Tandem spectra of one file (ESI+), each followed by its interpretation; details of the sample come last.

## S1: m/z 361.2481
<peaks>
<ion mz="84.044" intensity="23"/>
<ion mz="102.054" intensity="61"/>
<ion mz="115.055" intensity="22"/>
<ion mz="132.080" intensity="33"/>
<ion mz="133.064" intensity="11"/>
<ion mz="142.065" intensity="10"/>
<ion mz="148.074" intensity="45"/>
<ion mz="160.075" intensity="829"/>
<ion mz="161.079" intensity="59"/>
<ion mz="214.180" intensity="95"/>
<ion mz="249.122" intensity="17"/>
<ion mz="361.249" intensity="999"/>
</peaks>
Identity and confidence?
Likely formula C21H32N2O3 ([M+H]+, ion C21H33N2O3+). Likely class: Indoles and derivatives. (p = 0.99). Elutes at 173 s.
Peak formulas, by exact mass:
m/z 102.054 C4H8NO2+
m/z 148.074 C9H10NO+
m/z 160.075 C10H10NO+
m/z 214.180 C12H24NO2+
Candidates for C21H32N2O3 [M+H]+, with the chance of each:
CCCCCCCCOC(=O)CCNCCc1c[nH]c2ccc(O)cc12 (in silico) 9%
CCCCC(CC)COC(=O)CCNCCc1c[nH]c2ccc(O)cc12 (in silico) 8%
other 83%

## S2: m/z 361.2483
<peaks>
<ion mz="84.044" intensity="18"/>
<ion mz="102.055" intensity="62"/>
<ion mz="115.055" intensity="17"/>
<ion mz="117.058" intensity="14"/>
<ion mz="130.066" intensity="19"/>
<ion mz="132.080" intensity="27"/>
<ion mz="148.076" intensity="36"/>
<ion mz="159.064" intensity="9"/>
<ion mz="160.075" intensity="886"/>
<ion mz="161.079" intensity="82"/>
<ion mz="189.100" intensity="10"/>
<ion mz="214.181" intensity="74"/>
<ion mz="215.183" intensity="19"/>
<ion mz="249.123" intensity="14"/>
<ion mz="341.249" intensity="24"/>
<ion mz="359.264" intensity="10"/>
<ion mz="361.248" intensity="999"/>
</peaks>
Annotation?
Likely formula C21H32N2O3 ([M+H]+, ion C21H33N2O3+). Likely class: Indoles and derivatives. (p = 0.99). Elutes at 174 s.
Peak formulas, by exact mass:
m/z 102.055 C4H8NO2+
m/z 148.076 C9H10NO+
m/z 160.075 C10H10NO+
m/z 361.248 C21H33N2O3+ (precursor)
Candidates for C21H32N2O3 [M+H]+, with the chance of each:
CCCCCCCCOC(=O)CCNCCc1c[nH]c2ccc(O)cc12 (in silico) 9%
CCCCC(CC)COC(=O)CCNCCc1c[nH]c2ccc(O)cc12 (in silico) 8%
other 83%

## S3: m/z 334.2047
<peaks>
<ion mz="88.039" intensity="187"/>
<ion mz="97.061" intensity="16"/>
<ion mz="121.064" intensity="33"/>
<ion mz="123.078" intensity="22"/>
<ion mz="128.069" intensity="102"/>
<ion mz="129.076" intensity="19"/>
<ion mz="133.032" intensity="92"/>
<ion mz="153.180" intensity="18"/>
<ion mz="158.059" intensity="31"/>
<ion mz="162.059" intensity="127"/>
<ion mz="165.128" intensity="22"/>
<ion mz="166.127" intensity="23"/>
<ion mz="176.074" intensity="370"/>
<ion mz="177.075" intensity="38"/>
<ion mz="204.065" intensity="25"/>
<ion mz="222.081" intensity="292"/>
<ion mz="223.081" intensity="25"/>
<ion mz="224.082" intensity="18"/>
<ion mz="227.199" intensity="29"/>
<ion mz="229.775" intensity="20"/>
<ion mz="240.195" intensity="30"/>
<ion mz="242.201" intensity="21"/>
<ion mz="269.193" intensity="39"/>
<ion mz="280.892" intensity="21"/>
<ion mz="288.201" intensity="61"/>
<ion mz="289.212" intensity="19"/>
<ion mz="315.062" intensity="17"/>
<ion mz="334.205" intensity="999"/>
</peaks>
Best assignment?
Likely formula C16H31NO4S ([M+H]+, ion C16H32NO4S+). Likely class: Carboxylic acids and derivatives. (p = 0.95). Elutes at 174 s.
Peak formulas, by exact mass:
m/z 88.039 C3H6NO2+
m/z 121.064 C8H9O+
m/z 133.032 C5H9O2S+
m/z 162.059 C6H12NO2S+
m/z 176.074 C7H14NO2S+
m/z 227.199 C14H27O2+
m/z 240.195 C14H26NO2+ loss of C2H6O2S
m/z 334.205 C16H32NO4S+ (precursor)

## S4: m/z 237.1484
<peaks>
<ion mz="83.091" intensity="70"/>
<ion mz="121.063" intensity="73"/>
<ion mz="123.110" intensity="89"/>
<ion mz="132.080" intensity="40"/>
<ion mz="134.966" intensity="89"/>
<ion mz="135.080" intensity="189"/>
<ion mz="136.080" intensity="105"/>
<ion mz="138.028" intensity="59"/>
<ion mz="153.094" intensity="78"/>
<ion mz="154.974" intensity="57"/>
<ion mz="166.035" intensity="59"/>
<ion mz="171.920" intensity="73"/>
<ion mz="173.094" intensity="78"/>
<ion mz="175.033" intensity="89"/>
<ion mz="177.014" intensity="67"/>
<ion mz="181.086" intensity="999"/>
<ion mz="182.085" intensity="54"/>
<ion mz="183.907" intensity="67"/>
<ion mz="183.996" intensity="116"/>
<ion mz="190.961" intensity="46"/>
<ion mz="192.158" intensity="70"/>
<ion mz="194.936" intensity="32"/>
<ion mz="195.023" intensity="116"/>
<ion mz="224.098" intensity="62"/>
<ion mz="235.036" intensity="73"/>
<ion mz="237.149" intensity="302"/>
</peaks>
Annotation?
Ion formula C14H21O3+; adduct and structure open. (p = 0.97). Elutes at 181 s.
Peak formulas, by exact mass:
m/z 135.080 C9H11O+
m/z 173.094 C12H13O+ loss of C2H8O2
m/z 181.086 C10H13O3+ loss of C4H8
m/z 237.149 C14H21O3+ (precursor)

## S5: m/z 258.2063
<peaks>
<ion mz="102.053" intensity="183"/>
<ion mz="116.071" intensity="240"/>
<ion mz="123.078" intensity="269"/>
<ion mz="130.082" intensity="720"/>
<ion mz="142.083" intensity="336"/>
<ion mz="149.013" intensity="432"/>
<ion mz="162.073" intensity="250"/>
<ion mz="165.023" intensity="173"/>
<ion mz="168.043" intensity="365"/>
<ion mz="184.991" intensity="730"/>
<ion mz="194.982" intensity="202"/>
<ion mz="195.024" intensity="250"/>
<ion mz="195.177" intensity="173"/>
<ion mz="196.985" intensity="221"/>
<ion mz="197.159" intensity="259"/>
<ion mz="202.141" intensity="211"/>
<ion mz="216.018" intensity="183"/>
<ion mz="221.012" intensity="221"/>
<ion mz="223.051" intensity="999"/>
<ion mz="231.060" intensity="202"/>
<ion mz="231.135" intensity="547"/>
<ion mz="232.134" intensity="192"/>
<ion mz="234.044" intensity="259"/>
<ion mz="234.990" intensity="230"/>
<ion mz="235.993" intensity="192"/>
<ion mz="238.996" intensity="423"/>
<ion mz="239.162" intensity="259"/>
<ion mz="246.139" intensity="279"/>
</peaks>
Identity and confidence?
No confident match or formula. Elutes at 206 s.

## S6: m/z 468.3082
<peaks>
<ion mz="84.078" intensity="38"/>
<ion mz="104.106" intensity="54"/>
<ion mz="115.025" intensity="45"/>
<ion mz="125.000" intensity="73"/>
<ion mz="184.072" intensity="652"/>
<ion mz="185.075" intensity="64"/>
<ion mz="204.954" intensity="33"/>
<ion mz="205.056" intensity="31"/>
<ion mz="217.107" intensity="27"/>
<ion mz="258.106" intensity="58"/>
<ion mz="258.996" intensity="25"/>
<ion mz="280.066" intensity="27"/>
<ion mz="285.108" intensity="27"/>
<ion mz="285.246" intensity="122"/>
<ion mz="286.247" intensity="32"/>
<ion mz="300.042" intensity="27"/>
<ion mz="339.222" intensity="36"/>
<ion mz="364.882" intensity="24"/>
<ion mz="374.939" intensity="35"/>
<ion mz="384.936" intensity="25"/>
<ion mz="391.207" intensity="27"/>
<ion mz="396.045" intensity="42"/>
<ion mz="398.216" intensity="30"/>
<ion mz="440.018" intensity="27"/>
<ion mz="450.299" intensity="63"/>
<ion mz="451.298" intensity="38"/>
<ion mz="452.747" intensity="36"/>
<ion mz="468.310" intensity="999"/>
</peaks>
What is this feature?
Lipid: LPC 14:0 (C22H46NO7P, [M+H]+). Elutes at 220 s.
Peak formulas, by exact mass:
m/z 104.106 C5H14NO+
m/z 125.000 C2H6O4P+
m/z 184.072 C5H15NO4P+
m/z 285.108 C10H22O7P+
m/z 285.246 C20H31N+•
m/z 450.299 C22H45NO6P+ loss of H2O
m/z 468.310 C22H47NO7P+ (precursor)

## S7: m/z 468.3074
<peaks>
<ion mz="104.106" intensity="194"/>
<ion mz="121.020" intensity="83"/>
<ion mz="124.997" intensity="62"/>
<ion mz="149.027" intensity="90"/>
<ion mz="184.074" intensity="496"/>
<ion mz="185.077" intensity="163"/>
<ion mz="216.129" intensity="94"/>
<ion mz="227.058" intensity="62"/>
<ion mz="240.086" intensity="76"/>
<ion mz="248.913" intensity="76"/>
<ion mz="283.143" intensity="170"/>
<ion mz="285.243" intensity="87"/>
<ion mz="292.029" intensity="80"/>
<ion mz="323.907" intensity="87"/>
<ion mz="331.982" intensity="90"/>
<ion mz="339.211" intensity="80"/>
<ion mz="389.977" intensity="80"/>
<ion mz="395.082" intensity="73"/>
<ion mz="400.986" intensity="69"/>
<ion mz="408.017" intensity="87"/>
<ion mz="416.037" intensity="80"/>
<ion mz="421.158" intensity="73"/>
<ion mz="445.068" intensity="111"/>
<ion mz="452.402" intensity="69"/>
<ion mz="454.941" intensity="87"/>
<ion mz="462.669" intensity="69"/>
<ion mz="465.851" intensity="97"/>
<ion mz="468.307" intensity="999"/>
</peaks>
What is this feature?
lysophosphatidylcholine; LPC 14:0; C22H46NO7P; [M+H]+. Elutes at 222 s.
Peak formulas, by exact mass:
m/z 104.106 C5H14NO+
m/z 184.074 C12H10NO+
m/z 285.243 C20H31N+•
m/z 468.307 C22H47NO7P+ (precursor)

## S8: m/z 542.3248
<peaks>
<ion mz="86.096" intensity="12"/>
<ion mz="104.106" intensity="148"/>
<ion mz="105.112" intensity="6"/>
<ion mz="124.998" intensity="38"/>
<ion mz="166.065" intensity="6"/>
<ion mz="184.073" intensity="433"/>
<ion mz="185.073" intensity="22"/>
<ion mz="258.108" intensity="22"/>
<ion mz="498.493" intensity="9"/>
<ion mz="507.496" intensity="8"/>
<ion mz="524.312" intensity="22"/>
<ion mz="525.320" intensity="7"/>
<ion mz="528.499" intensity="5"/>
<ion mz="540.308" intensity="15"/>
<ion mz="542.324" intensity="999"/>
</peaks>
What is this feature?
lysophosphatidylcholine; LPC 20:5; C28H48NO7P; [M+H]+. The chain is known only by its carbons and double bonds. Elutes at 227 s.
Peak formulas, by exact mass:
m/z 104.106 C5H14NO+
m/z 124.998 C2H6O4P+
m/z 184.073 C5H15NO4P+
m/z 258.108 C8H21NO6P+
m/z 524.312 C28H47NO6P+ loss of H2O
m/z 542.324 C28H49NO7P+ (precursor)

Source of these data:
Species: Mus musculus
Acquired on: maXis
Health: autism spectrum disorder model
Project: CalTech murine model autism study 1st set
